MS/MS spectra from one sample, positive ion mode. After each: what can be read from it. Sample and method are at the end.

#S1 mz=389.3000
strong (>30%): 117.066 [C4H9N2O2+]
medium (5-30%): 99.044 [C5H7O2+] 115.050 [C4H7N2O2+] 173.092 [C7H13N2O3+] 279.230 [C18H31O2+] 308.260 [C19H34NO2+ (CH7NO3 lost)] 326.269 [C19H36NO3+ (CH5NO2 lost)] 353.279 [C20H37N2O3+ (2 H2O lost)] 371.291 [C20H39N2O4+ (H2O lost)] 389.301 [C20H41N2O5+ precursor]
weak (<5%): 121.101 137.925 247.986 314.781
Interpretation: Best ion formula, uncertain: C20H41N2O5+. Elutes at 275 s.

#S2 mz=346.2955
strong (>30%): 130.086 [C6H12NO2+]
medium (5-30%): 86.060 [C4H8NO+] 112.076 [C6H10NO+] 292.263 [C19H34NO+ (3 H2O lost)] 310.273 [C19H36NO2+ (2 H2O lost)] 328.285 [C19H38NO3+ (H2O lost)] 346.296 [C19H40NO4+ precursor]
weak (<5%): 81.070 84.081 95.085 109.101 116.071 142.087 280.263 [C18H34NO+ (CH6O3 lost)]
Interpretation: Ion C19H40NO4+, likely [M+H]+ of C19H39NO4; structure open. Elutes at 277 s.

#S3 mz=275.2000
strong (>30%): 121.101 [C9H13+] 275.200 [C18H27O2+ precursor]
medium (5-30%): 81.070 [C6H9+] 85.065 [C5H9O+] 95.086 [C7H11+] 105.070 [C8H9+] 107.049 [C7H7O+] 119.085 [C9H11+] 133.101 [C10H13+] 159.116 [C12H15+] 163.112 [C11H15O+] 173.133 [C13H17+] 239.178 257.190 [C18H25O+ (H2O lost)]
Interpretation: Ion formula C18H27O2+; adduct and structure open. Elutes at 277 s.

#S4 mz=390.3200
strong (>30%): 98.060 [C5H8NO+] 116.071 [C5H10NO2+] 354.301 [C21H40NO3+ (2 H2O lost)] 372.311 [C21H42NO4+ (H2O lost)]
medium (5-30%): 86.060 [C4H8NO+] 100.076 [C5H10NO+] 336.290 [C21H38NO2+ (3 H2O lost)] 390.319 [C21H44NO5+ precursor]
weak (<5%): 156.101 [C8H14NO2+] 161.970 349.684
Interpretation: Best ion formula, uncertain: C21H44NO5+. Elutes at 279 s.

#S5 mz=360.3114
strong (>30%): 88.076 [C4H10NO+]
medium (5-30%): 95.086 [C7H11+] 144.102 [C7H14NO2+] 293.211 316.285 [C18H38NO3+ (C2H4O lost)] 324.290 [C20H38NO2+ (2 H2O lost)] 342.301 [C20H40NO3+ (H2O lost)] 360.311 [C20H42NO4+ precursor]
weak (<5%): 81.070 [C6H9+] 86.060 99.080 109.101 280.263 298.273
Interpretation: Best ion formula, uncertain: C20H42NO4+. Elutes at 281 s.

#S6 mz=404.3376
strong (>30%): 114.091 [C6H12NO+] 130.086 [C6H12NO2+] 368.317 [C22H42NO3+ (2 H2O lost)] 386.327 [C22H44NO4+ (H2O lost)]
medium (5-30%): 84.081 [C5H10N+] 86.060 [C4H8NO+] 100.076 [C5H10NO+] 112.076 [C6H10NO+] 172.097 [C8H14NO3+] 350.306 [C22H40NO2+ (3 H2O lost)] 404.337 [C22H46NO5+ precursor]
weak (<5%): 95.086 [C7H11+] 96.081 126.091
Interpretation: Ion C22H46NO5+, likely [M+H]+ of C22H45NO5; structure open. Elutes at 283 s.

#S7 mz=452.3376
strong (>30%): 121.065 [C8H9O+] 180.102 [C10H14NO2+] 452.338 [C26H46NO5+ precursor]
medium (5-30%): 107.049 [C7H7O+] 160.076 [C10H10NO+] 298.273 [C18H36NO2+] 316.285 [C18H38NO3+] 416.317 [C26H42NO3+ (2 H2O lost)] 434.326 [C26H44NO4+ (H2O lost)]
weak (<5%): 95.086 [C7H11+] 135.068 178.086 [C10H12NO2+] 236.128 [C13H18NO3+] 280.264 [C18H34NO+]
Interpretation: Best ion formula, uncertain: C26H46NO5+. Elutes at 283 s.

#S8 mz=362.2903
strong (>30%): 280.263 [C18H34NO+ (CH6O4 lost)] 298.274 [C18H36NO2+ (CH2O2 + H2O lost)] 316.285 [C18H38NO3+ (CH2O2 lost)] 362.291 [C19H40NO5+ precursor]
medium (5-30%): 81.070 [C6H9+] 83.086 [C6H11+] 95.086 [C7H11+] 97.101 [C7H13+] 102.055 [C4H8NO2+] 109.101 [C8H13+] 120.066 [C4H10NO3+] 121.101 [C9H13+] 251.237 [C17H31O+] 344.280 [C19H38NO4+ (H2O lost)]
Interpretation: Ion C19H40NO5+, likely [M+H]+ of C19H39NO5; structure open. Elutes at 284 s.

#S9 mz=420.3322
strong (>30%): 86.060 [C4H8NO+] 146.081 [C6H12NO3+] 402.320 [C22H44NO5+ (H2O lost)] 420.332 [C22H46NO6+ precursor]
medium (5-30%): 88.076 [C4H10NO+] 104.071 [C4H10NO2+] 105.070 [C8H9+] 116.071 [C5H10NO2+] 342.301 [C20H40NO3+ (C2H6O3 lost)] 366.300 [C22H40NO3+ (3 H2O lost)] 384.313 [C22H42NO4+ (2 H2O lost)] 385.330
weak (<5%): 95.085 [C7H11+] 118.087 [C5H12NO2+]
Interpretation: Ion C22H46NO6+, likely [M+H]+ of C22H45NO6; structure open. Likely class: Fatty Acyls. Elutes at 287 s.

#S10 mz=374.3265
strong (>30%): 102.091 [C5H12NO+] 374.327 [C21H44NO4+ precursor]
medium (5-30%): 158.118 [C8H16NO2+] 316.285 [C18H38NO3+ (C3H6O lost)] 338.305 [C21H40NO2+ (2 H2O lost)] 356.316 [C21H42NO3+ (H2O lost)]
weak (<5%): 81.070 83.086 95.086 100.076 [C5H10NO+] 109.101 280.263 298.274 [C18H36NO2+ (C3H8O2 lost)] 308.294
Interpretation: Ion C21H44NO4+, likely [M+H]+ of C21H43NO4; structure open. Elutes at 289 s.

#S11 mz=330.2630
strong (>30%): 79.054 [C6H7+] 81.070 [C6H9+] 83.086 [C6H11+] 93.070 [C7H9+] 95.086 [C7H11+] 107.086 [C8H11+] 109.101 [C8H13+] 119.086 [C9H11+] 121.101 [C9H13+] 139.112 [C9H15O+] 155.107 [C9H15O2+] 173.117 [C9H17O3+] 277.216 [C18H29O2+ (2 H2O + NH3 lost)] 295.226 [C18H31O3+ (H2O + NH3 lost)]
Interpretation: Ion formula C18H36NO4+; adduct and structure open. Elutes at 292 s.

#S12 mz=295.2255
strong (>30%): 81.070 [C6H9+] 93.070 [C7H9+] 277.216 [C18H29O2+ (H2O lost)] 295.226 [C18H31O3+ precursor]
medium (5-30%): 79.054 [C6H7+] 95.086 [C7H11+] 97.101 [C7H13+] 107.086 [C8H11+] 109.101 [C8H13+] 121.101 [C9H13+] 125.096 [C8H13O+] 133.101 [C10H13+] 135.117 [C10H15+] 151.112 [C10H15O+]
Interpretation: Ion formula C18H31O3+; adduct and structure open. Elutes at 293 s.

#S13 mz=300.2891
strong (>30%): 282.279 [C18H36NO+ (H2O lost)] 300.289 [C18H38NO2+ precursor]
medium (5-30%): 79.054 [C6H7+] 81.070 [C6H9+] 83.086 [C6H11+] 93.070 [C7H9+] 95.086 [C7H11+] 97.101 [C7H13+] 107.086 [C8H11+] 109.101 [C8H13+] 121.101 [C9H13+] 135.117 [C10H15+] 264.269 [C18H34N+ (2 H2O lost)] 270.279 [C17H36NO+ (CH2O lost)]
Interpretation: Ion formula C18H38NO2+; adduct and structure open. Elutes at 293 s.

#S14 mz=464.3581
strong (>30%): 308.294 326.305 [C20H40NO2+] 428.337 [C24H46NO5+ (2 H2O lost)] 446.348 [C24H48NO6+ (H2O lost)]
medium (5-30%): 84.045 [C4H6NO+] 97.029 [C5H5O2+] 102.055 [C4H8NO2+] 144.065 [C6H10NO3+] 278.284 284.295 [C18H38NO+] 368.316 [C22H42NO3+ (C2H8O4 lost)] 380.316 [C23H42NO3+ (CH8O4 lost)] 410.327 [C24H44NO4+ (3 H2O lost)] 464.358 [C24H50NO7+ precursor]
Interpretation: Ion C24H50NO7+, likely [M+H]+ of C24H49NO7; structure open. Elutes at 293 s.

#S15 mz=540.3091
strong (>30%): 104.107 [C5H14NO+] 481.233 [C23H39NaO7P+ (C3H9N lost)]
medium (5-30%): 86.097 [C5H12N+] 140.068 146.982 [C2H5NaO4P+] 540.306 [C26H48NNaO7P+ precursor]
weak (<5%): 335.259 [C21H35O3+]
Interpretation: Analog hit: LPC 18:1 | [M+Na]+ | delta -4.0313 | -H4. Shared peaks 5, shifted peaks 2. So [M+Na]+ of C26H48NO7P. Most simply four fewer hydrogens (two more double bonds or rings), position undetermined. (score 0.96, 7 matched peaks). Elutes at 294 s.

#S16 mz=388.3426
strong (>30%): 116.107 [C6H14NO+] 388.343 [C22H46NO4+ precursor]
medium (5-30%): 95.086 [C7H11+] 114.091 [C6H12NO+] 172.133 [C9H18NO2+] 280.263 298.274 [C18H36NO2+ (C4H10O2 lost)] 316.284 [C18H38NO3+ (C4H8O lost)] 352.321 [C22H42NO2+ (2 H2O lost)] 370.332 [C22H44NO3+ (H2O lost)]
weak (<5%): 81.070 86.097 102.055 109.101
Interpretation: Best ion formula, uncertain: C22H46NO4+. Elutes at 294 s.

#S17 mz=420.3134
strong (>30%): 89.042 [C4H9S+] 148.079 [C6H14NOS+] 420.315 [C22H46NO4S+ precursor]
medium (5-30%): 81.070 [C6H9+] 95.085 [C7H11+] 100.076 [C5H10NO+] 106.050 [C3H8NO3+] 280.264 [C18H34NO+] 298.273 [C18H36NO2+] 316.284 [C18H38NO3+] 336.289 [C21H38NO2+ (CH8O2S lost)] 354.301 [C21H40NO3+ (CH6OS lost)] 372.312 [C21H42NO4+ (CH4S lost)] 402.302 [C22H44NO3S+ (H2O lost)]
Interpretation: Ion C22H46NO4S+, likely [M+H]+ of C22H45NO4S; structure open. Elutes at 295 s.

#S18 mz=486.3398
strong (>30%): 366.298 486.340 [C24H49NNaO7+ precursor]
medium (5-30%): 324.287 [C18H39NNaO2+] 450.320
weak (<5%): 101.071 121.101 [C9H13+] 123.117 [C9H15+] 138.872 143.032 [C4H8NaO4+] 208.936 396.307 [C21H43NNaO4+ (C3H6O3 lost)]
Interpretation: Ion C24H49NNaO7+, likely [M+Na]+ of C24H49NO7; structure open. Elutes at 297 s.

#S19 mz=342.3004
strong (>30%): 88.076 [C4H10NO+] 280.263 [C18H34NO+ (C2H6O2 lost)] 298.273 [C18H36NO2+ (C2H4O lost)] 342.301 [C20H40NO3+ precursor]
medium (5-30%): 81.070 [C6H9+] 83.086 [C6H11+] 95.086 [C7H11+] 109.101 [C8H13+] 250.253 [C17H32N+ (C3H8O3 lost)] 324.289 [C20H38NO2+ (H2O lost)]
weak (<5%): 93.070 119.085 121.101 123.117
Interpretation: Ion formula C20H40NO3+; adduct and structure open. Elutes at 299 s.

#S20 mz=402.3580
strong (>30%): 130.123 [C7H16NO+] 402.358 [C23H48NO4+ precursor]
medium (5-30%): 81.070 [C6H9+] 95.086 [C7H11+] 128.107 [C7H14NO+] 186.149 [C10H20NO2+] 280.263 298.273 [C18H36NO2+] 316.285 [C18H38NO3+ (C5H10O lost)] 366.337 [C23H44NO2+ (2 H2O lost)] 384.348 [C23H46NO3+ (H2O lost)]
weak (<5%): 83.086 109.101 336.326
Interpretation: Ion C23H48NO4+, likely [M+H]+ of C23H47NO4; structure open. Elutes at 301 s.

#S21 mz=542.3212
strong (>30%): 104.107 [C5H14NO+] 146.982 [C2H5NaO4P+] 483.248 [C23H41NaO7P+ (C3H9N lost)]
medium (5-30%): 81.070 [C6H9+] 86.097 [C5H12N+] 95.086 [C7H11+] 337.274 [C21H37O3+] 542.321 [C26H50NNaO7P+ precursor]
weak (<5%): 83.086 93.070 109.101 359.256
Interpretation: Ion C26H50NNaO7P+, likely [M+Na]+ of C26H50NO7P; structure open. Elutes at 301 s.

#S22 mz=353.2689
strong (>30%): 81.070 [C6H9+] 95.086 [C7H11+] 107.086 [C8H11+] 109.101 [C8H13+] 121.101 [C9H13+] 135.117 [C10H15+] 243.211 [C18H27+] 261.221 [C18H29O+ (C3H8O3 lost)]
medium (5-30%): 93.070 [C7H9+] 123.117 [C9H15+] 131.086 [C10H11+] 149.133 [C11H17+] 163.148 [C12H19+] 173.133 [C13H17+]
Interpretation: Ion formula C21H37O4+; adduct and structure open. Likely class: Fatty Acyls. Elutes at 302 s.

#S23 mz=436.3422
strong (>30%): 105.070 [C8H9+] 164.107 [C10H14NO+] 436.343 [C26H46NO4+ precursor]
medium (5-30%): 144.081 [C10H10N+] 220.133 [C13H18NO2+] 316.284 [C18H38NO3+] 400.322 [C26H42NO2+ (2 H2O lost)] 418.332 [C26H44NO3+ (H2O lost)]
weak (<5%): 81.070 95.086 146.096 [C10H12N+] 162.091 [C10H12NO+] 280.263 298.274 [C18H36NO2+]
Interpretation: Ion C26H46NO4+, likely [M+H]+ of C26H45NO4; structure open. Elutes at 302 s.

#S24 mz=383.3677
strong (>30%): 95.086 [C7H11+] 109.101 [C8H13+] 135.117 [C10H15+] 147.117 [C11H15+] 161.133 [C12H17+] 383.367 [C28H47+ precursor]
medium (5-30%): 81.070 [C6H9+] 97.101 [C7H13+] 121.101 [C9H13+] 123.117 [C9H15+] 133.101 [C10H13+] 149.133 [C11H17+] 175.148 [C13H19+] 215.180 [C16H23+]
Interpretation: Ion formula C28H47+; adduct and structure open. Elutes at 303 s.
Candidates, with the chance of each: Campesterol, CC(C)C(C)CCC(C)C1CCC2C3CC=C4CC(O)CCC4(C)C3CCC12C as [M+H-H2O]+, p=26% | 6alpha-hydroxycampestanol, CC(C)C(C)CCC(C)C1CCC2C3CC(O)C4CC(O)CCC4(C)C3CCC12C as [M+H-2H2O]+, p=4% | not listed, p=70%

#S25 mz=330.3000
strong (>30%): 282.279 [C18H36NO+ (CH4O2 lost)] 330.300 [C19H40NO3+ precursor]
medium (5-30%): 81.070 [C6H9+] 83.086 [C6H11+] 86.060 [C4H8NO+] 95.086 [C7H11+] 130.086 [C6H12NO2+] 264.269 [C18H34N+ (CH6O3 lost)] 265.253 [C18H33O+ (CH7NO2 lost)] 266.284 [C18H36N+ (CH2O2 + H2O lost)] 270.278 [C17H36NO+ (C2H4O2 lost)] 294.279 [C19H36NO+ (2 H2O lost)] 300.289 [C18H38NO2+ (CH2O lost)] 312.289 [C19H38NO2+ (H2O lost)]
Interpretation: Ion formula C19H40NO3+; adduct and structure open. Elutes at 304 s.

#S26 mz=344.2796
strong (>30%): 83.049 [C5H7O+] 263.237 [C18H31O+ (CH7NO3 lost)] 280.263 [C18H34NO+ (CH2O2 + H2O lost)] 298.274 [C18H36NO2+ (CH2O2 lost)] 316.285 [C18H38NO3+ (CO lost)] 326.269 [C19H36NO3+ (H2O lost)]
medium (5-30%): 81.070 [C6H9+] 83.086 [C6H11+] 95.086 [C7H11+] 109.101 [C8H13+] 128.071 [C6H10NO2+] 130.050 [C5H8NO3+] 262.253 [C18H32N+ (CH6O4 lost)] 344.280 [C19H38NO4+ precursor]
Interpretation: Ion formula C19H38NO4+; adduct and structure open. Elutes at 304 s.

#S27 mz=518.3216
strong (>30%): 86.097 [C5H12N+] 104.107 [C5H14NO+] 146.982 [C2H5NaO4P+] 313.273 [C19H37O3+] 459.248 [C21H41NaO7P+ (C3H9N lost)] 518.322 [C24H50NNaO7P+ precursor]
medium (5-30%): 81.070 [C6H9+] 85.101 [C6H13+] 95.086 [C7H11+]
weak (<5%): 97.101 109.101 [C8H13+] 257.247
Interpretation: C24H50NO7P, seen as [M+Na]+: LPC 16:0. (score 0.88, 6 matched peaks). Elutes at 307 s.

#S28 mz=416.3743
strong (>30%): 144.138 [C8H18NO+] 416.374 [C24H50NO4+ precursor]
medium (5-30%): 81.070 [C6H9+] 95.085 [C7H11+] 130.123 [C7H16NO+] 298.274 [C18H36NO2+] 316.285 [C18H38NO3+] 380.353 [C24H46NO2+ (2 H2O lost)] 398.364 [C24H48NO3+ (H2O lost)]
weak (<5%): 97.101 109.101 116.107 142.123 [C8H16NO+] 280.263
Interpretation: Ion C24H50NO4+, likely [M+H]+ of C24H49NO4; structure open. Elutes at 307 s.

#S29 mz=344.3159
strong (>30%): 88.076 [C4H10NO+] 282.279 [C18H36NO+ (C2H6O2 lost)] 300.289 [C18H38NO2+ (C2H4O lost)] 344.316 [C20H42NO3+ precursor]
medium (5-30%): 81.070 [C6H9+] 95.086 [C7H11+] 252.268 [C17H34N+ (C3H8O3 lost)] 264.269 [C18H34N+ (C2H8O3 lost)] 270.279 [C17H36NO+ (C3H6O2 lost)] 277.216 308.294 [C20H38NO+ (2 H2O lost)] 326.305 [C20H40NO2+ (H2O lost)]
weak (<5%): 83.086 [C6H11+] 109.101 [C8H13+]
Interpretation: Ion formula C20H42NO3+; adduct and structure open. Elutes at 308 s.

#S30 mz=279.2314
strong (>30%): 81.070 [C6H9+] 95.086 [C7H11+] 109.101 [C8H13+] 279.231 [C18H31O2+ precursor]
medium (5-30%): 79.054 [C6H7+] 93.070 [C7H9+] 107.086 [C8H11+] 121.101 [C9H13+] 123.117 [C9H15+] 131.086 [C10H11+] 135.117 [C10H15+] 137.133 [C10H17+] 149.133 [C11H17+] 173.133
Interpretation: C18H30O2, seen as [M+H]+: FA 18:3. Elutes at 311 s.

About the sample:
Source: Zea mays, Bacillus subtilis
Instrument: Q-Exactive
Preparation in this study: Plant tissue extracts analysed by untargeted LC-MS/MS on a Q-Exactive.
Sample metadata: material: seed; time: time point T4
Data set: Corn Time Laps II
Repository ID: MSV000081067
